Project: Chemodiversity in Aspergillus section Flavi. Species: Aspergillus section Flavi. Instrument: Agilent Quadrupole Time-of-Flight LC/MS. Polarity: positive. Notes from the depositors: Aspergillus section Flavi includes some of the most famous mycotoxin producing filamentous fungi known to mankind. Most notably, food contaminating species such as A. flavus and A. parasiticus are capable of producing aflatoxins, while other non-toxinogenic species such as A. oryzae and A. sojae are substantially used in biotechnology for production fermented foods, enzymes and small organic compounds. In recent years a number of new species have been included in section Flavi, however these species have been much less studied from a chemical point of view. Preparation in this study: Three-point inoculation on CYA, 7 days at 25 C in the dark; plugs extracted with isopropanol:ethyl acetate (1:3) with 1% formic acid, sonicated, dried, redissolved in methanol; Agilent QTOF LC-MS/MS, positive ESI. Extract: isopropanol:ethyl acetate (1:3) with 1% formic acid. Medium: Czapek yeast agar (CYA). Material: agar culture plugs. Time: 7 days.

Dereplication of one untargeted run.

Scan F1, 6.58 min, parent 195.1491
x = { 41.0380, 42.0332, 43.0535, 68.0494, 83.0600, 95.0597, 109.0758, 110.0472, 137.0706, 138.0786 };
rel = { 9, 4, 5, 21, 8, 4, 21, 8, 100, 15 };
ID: The ion is C11H19N2O+. Estimated probability 1.00.

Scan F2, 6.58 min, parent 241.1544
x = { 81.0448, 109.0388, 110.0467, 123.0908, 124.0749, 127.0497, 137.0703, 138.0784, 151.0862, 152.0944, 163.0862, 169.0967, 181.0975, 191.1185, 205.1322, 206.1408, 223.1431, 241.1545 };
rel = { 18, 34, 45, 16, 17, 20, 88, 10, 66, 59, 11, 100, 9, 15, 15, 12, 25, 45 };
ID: Ion C12H21N2O3+, likely [M+H]+ of C12H20N2O3; structure open. Class: Diazines. Estimated probability 0.97.
Ranked candidates for C12H20N2O3 [M+H]+: Neohydroxyaspergillic Acid, CC(C)Cc1ncc(C(O)C(C)C)n(O)c1=O (19%); CCC(C)(O)c1cnc(CC(C)C)c(=O)n1O (16%); none of these (65%)

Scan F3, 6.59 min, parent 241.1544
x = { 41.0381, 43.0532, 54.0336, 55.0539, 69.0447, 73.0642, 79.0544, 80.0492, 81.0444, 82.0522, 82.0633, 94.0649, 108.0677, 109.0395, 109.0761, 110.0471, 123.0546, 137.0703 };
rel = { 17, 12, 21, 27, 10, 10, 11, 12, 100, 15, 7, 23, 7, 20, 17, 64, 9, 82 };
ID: Ion C12H21N2O3+, likely [M+H]+ of C12H20N2O3; structure open. Estimated probability 0.93.
Ranked candidates for C12H20N2O3 [M+H]+: CCC(C)(O)c1cnc(CC(C)C)c(=O)n1O (23%); Neohydroxyaspergillic Acid, CC(C)Cc1ncc(C(O)C(C)C)n(O)c1=O (19%); none of these (58%)

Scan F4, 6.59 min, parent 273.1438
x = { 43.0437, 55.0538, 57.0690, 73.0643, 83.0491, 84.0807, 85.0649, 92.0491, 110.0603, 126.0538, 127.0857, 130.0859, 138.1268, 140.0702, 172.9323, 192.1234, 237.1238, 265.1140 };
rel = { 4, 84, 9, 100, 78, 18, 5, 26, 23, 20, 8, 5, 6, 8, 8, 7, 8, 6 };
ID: Ion formula probably C12H21N2O5+. Estimated probability 0.83.

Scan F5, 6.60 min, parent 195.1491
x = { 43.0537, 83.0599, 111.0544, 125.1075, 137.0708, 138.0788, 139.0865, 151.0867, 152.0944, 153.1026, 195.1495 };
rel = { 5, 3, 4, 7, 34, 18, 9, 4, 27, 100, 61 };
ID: The ion is C11H19N2O+. Estimated probability 1.00.

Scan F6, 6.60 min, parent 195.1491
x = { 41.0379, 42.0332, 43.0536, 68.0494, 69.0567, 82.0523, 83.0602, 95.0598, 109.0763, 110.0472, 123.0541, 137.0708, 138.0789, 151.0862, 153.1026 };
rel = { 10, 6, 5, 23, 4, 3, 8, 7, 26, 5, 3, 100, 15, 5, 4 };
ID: The ion is C11H19N2O+. Estimated probability 1.00.

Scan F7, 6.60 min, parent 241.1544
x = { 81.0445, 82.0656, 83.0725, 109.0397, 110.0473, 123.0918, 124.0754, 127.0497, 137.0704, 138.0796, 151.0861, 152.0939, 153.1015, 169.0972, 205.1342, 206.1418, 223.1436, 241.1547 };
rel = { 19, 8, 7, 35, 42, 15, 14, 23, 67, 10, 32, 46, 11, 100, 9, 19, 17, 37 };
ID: Ion C12H21N2O3+, likely [M+H]+ of C12H20N2O3; structure open. Estimated probability 0.97.
Ranked candidates for C12H20N2O3 [M+H]+: Neohydroxyaspergillic Acid, CC(C)Cc1ncc(C(O)C(C)C)n(O)c1=O (19%); CCC(C)(O)c1cnc(CC(C)C)c(=O)n1O (16%); none of these (65%)

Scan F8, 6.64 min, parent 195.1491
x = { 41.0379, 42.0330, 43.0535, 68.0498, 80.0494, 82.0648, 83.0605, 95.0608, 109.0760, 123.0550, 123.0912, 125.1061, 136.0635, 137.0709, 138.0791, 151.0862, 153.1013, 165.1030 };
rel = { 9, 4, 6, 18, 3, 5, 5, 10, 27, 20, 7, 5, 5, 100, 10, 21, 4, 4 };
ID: The ion is C11H19N2O+. Estimated probability 1.00.

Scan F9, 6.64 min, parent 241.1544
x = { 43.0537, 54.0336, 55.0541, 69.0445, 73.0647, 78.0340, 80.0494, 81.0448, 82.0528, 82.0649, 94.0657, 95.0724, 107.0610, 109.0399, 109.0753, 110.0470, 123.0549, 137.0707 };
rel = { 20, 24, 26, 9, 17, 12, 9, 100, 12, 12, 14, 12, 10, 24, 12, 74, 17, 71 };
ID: Ion C12H21N2O3+, likely [M+H]+ of C12H20N2O3; structure open. Class: Diazines. Estimated probability 0.93.
Ranked candidates for C12H20N2O3 [M+H]+: CCC(C)(O)c1cnc(CC(C)C)c(=O)n1O (23%); Neohydroxyaspergillic Acid, CC(C)Cc1ncc(C(O)C(C)C)n(O)c1=O (19%); none of these (58%)

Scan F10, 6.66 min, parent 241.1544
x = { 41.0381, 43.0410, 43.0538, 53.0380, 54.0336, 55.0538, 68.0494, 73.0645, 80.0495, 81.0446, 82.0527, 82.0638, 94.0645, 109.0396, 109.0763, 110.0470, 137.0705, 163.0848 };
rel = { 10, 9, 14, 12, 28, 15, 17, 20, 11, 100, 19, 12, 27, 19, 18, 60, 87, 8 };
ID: Ion C12H21N2O3+, likely [M+H]+ of C12H20N2O3; structure open. Estimated probability 0.92.
Ranked candidates for C12H20N2O3 [M+H]+: CCC(C)(O)c1cnc(CC(C)C)c(=O)n1O (23%); Neohydroxyaspergillic Acid, CC(C)Cc1ncc(C(O)C(C)C)n(O)c1=O (19%); none of these (58%)

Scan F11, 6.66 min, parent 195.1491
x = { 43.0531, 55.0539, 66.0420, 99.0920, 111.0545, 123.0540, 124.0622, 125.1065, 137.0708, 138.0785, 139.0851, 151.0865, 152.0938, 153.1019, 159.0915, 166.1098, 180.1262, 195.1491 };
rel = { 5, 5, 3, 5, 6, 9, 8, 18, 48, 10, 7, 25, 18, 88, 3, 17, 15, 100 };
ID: The ion is C11H19N2O+. Estimated probability 1.00.

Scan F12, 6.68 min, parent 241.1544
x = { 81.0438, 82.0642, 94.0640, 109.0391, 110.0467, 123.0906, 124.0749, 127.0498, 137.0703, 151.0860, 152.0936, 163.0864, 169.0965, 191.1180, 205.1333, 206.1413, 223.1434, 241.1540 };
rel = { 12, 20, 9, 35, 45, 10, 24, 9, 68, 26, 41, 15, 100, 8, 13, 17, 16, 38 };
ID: Ion C12H21N2O3+, likely [M+H]+ of C12H20N2O3; structure open. Estimated probability 0.97.
Ranked candidates for C12H20N2O3 [M+H]+: Neohydroxyaspergillic Acid, CC(C)Cc1ncc(C(O)C(C)C)n(O)c1=O (19%); CCC(C)(O)c1cnc(CC(C)C)c(=O)n1O (16%); none of these (65%)

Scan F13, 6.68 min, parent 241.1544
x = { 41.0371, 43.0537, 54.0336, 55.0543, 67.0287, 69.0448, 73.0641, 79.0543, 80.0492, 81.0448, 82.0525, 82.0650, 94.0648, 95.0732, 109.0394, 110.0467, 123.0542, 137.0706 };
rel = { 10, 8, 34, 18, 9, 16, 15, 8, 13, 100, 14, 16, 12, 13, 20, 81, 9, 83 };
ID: Ion C12H21N2O3+, likely [M+H]+ of C12H20N2O3; structure open. Estimated probability 0.93.
Ranked candidates for C12H20N2O3 [M+H]+: CCC(C)(O)c1cnc(CC(C)C)c(=O)n1O (23%); Neohydroxyaspergillic Acid, CC(C)Cc1ncc(C(O)C(C)C)n(O)c1=O (19%); none of these (58%)

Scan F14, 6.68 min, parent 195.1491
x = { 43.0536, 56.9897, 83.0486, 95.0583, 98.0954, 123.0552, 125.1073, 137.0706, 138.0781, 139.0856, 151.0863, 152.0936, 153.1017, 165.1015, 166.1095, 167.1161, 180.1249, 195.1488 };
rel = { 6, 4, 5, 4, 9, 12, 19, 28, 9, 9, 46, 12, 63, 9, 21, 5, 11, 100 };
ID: The ion is C11H19N2O+. Estimated probability 1.00.

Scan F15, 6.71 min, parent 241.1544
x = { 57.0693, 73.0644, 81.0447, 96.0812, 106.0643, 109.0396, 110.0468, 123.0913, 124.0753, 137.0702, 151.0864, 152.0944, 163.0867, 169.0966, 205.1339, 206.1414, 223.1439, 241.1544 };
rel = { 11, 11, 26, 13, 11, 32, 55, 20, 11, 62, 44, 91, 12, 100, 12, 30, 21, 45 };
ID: Ion C12H21N2O3+, likely [M+H]+ of C12H20N2O3; structure open. Estimated probability 0.97.
Ranked candidates for C12H20N2O3 [M+H]+: Neohydroxyaspergillic Acid, CC(C)Cc1ncc(C(O)C(C)C)n(O)c1=O (19%); CCC(C)(O)c1cnc(CC(C)C)c(=O)n1O (16%); none of these (65%)

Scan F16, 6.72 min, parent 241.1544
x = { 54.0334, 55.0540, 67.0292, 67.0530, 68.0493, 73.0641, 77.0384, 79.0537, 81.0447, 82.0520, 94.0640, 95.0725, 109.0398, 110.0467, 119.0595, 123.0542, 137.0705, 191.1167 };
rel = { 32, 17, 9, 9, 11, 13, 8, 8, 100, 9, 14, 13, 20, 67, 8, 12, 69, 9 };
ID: Ion C12H21N2O3+, likely [M+H]+ of C12H20N2O3; structure open. Estimated probability 0.93.
Ranked candidates for C12H20N2O3 [M+H]+: CCC(C)(O)c1cnc(CC(C)C)c(=O)n1O (23%); Neohydroxyaspergillic Acid, CC(C)Cc1ncc(C(O)C(C)C)n(O)c1=O (19%); none of these (58%)

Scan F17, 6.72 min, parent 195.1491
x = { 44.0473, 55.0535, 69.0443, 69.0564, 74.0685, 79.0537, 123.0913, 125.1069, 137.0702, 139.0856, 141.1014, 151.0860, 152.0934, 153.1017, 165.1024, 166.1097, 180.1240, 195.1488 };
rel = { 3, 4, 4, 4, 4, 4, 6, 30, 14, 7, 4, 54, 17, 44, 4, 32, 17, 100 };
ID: The ion is C11H19N2O+. Estimated probability 1.00.

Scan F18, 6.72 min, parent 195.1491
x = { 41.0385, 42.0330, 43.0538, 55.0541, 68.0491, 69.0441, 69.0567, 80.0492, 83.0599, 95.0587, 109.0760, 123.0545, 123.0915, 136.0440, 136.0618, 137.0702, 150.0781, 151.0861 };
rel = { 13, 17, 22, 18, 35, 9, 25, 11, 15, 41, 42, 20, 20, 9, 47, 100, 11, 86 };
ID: The ion is C11H19N2O+. Estimated probability 0.94.

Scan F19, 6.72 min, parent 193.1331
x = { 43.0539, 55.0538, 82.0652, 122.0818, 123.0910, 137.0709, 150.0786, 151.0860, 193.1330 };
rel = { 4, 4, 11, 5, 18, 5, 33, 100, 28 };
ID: Ion C11H17N2O+, likely [M+H]+ of C11H16N2O; structure open. Estimated probability 0.93.
Ranked candidates for C11H16N2O [M+H]+: Le-pyrrolopyrazine B, CC(C)Cc1ncc2n(c1=O)CCC2 (50%); none of these (50%)

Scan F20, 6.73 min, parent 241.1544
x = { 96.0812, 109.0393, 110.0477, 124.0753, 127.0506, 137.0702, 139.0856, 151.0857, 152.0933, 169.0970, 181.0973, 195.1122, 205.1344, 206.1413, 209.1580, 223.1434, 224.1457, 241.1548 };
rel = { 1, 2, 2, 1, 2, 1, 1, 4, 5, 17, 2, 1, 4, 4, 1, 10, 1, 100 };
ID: Ion C12H21N2O3+, likely [M+H]+ of C12H20N2O3; structure open. Estimated probability 0.97.
Ranked candidates for C12H20N2O3 [M+H]+: CC(C)Cc1ncc(C(O)C(C)C)[n+]([O-])c1O (29%); CCC(C)(O)c1cnc(CC(C)C)c(=O)n1O (14%); none of these (57%)

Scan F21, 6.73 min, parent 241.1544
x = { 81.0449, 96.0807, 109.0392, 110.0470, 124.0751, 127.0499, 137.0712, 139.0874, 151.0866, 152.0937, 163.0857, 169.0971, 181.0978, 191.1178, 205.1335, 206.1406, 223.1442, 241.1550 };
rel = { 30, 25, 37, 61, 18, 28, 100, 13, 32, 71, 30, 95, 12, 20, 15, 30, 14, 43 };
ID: Ion C12H21N2O3+, likely [M+H]+ of C12H20N2O3; structure open. Estimated probability 0.97.
Ranked candidates for C12H20N2O3 [M+H]+: Neohydroxyaspergillic Acid, CC(C)Cc1ncc(C(O)C(C)C)n(O)c1=O (19%); CCC(C)(O)c1cnc(CC(C)C)c(=O)n1O (16%); none of these (65%)

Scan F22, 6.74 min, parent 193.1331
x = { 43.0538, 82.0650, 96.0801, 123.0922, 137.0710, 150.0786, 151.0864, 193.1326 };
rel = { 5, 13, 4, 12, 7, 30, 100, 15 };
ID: Ion C11H17N2O+, likely [M+H]+ of C11H16N2O; structure open. Estimated probability 0.93.
Ranked candidates for C11H16N2O [M+H]+: Le-pyrrolopyrazine B, CC(C)Cc1ncc2n(c1=O)CCC2 (50%); none of these (50%)

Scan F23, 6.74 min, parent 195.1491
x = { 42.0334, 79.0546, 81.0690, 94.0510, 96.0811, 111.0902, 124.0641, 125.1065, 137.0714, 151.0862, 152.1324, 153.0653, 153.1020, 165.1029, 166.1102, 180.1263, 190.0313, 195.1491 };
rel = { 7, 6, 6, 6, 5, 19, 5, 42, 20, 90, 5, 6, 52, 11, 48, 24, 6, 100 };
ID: The ion is C11H19N2O+. Estimated probability 1.00.

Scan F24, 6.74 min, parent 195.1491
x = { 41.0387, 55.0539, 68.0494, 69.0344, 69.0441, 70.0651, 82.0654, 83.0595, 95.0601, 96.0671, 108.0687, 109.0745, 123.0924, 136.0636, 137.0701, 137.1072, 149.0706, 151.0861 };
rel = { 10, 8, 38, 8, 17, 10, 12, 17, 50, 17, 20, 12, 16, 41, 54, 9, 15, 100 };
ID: The ion is C11H19N2O+. Estimated probability 0.94.

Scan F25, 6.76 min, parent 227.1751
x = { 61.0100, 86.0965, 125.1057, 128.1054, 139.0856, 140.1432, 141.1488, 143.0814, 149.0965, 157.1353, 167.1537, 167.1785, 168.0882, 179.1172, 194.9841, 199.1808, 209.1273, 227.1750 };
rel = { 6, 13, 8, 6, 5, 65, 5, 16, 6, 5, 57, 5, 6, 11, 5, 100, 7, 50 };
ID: The ion is C12H23N2O2+. Estimated probability 0.91.
Ranked candidates for C12H22N2O2 [M+H]+: Cyclo(L-leucyl-leucyl), CC(C)CC1NC(=O)C(CC(C)C)NC1=O (14%); Cyclo-(Leu-Ile), CCC(C)C1N=C(O)C(CC(C)C)N=C1O (5%); 3-tert-butyl-6-ethyl-1,6-dimethylpiperazine-2,5-dione, CCC1(C)C(=O)NC(C(C)(C)C)C(=O)N1C (3%); none of these (78%)

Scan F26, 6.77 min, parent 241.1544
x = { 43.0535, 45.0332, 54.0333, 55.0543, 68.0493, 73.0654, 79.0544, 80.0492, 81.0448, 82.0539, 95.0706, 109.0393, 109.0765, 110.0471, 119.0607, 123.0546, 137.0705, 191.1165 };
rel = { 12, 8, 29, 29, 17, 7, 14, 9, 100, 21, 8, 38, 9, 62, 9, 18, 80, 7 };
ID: Ion C12H21N2O3+, likely [M+H]+ of C12H20N2O3; structure open. Estimated probability 0.92.
Ranked candidates for C12H20N2O3 [M+H]+: CCC(C)(O)c1cnc(CC(C)C)c(=O)n1O (23%); Neohydroxyaspergillic Acid, CC(C)Cc1ncc(C(O)C(C)C)n(O)c1=O (19%); none of these (58%)

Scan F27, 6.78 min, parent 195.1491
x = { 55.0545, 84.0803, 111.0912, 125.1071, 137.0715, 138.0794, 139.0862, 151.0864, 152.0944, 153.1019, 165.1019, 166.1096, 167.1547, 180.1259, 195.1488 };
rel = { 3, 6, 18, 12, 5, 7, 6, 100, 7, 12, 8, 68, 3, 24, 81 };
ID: The ion is C11H19N2O+. Estimated probability 1.00.

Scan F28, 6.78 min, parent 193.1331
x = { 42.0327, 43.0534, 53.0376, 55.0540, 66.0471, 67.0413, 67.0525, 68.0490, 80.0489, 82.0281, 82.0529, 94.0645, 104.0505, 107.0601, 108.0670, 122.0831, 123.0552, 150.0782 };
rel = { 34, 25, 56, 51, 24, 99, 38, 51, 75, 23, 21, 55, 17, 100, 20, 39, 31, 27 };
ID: Ion C11H17N2O+, likely [M+H]+ of C11H16N2O; structure open. Estimated probability 0.92.
Ranked candidates for C11H16N2O [M+H]+: Le-pyrrolopyrazine B, CC(C)Cc1ncc2n(c1=O)CCC2 (21%); none of these (79%)

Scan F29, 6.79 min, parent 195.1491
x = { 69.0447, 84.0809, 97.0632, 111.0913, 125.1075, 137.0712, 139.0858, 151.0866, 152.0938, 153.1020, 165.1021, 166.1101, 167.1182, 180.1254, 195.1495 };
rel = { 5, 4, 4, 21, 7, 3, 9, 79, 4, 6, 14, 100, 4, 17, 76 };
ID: The ion is C11H19N2O+. Estimated probability 1.00.
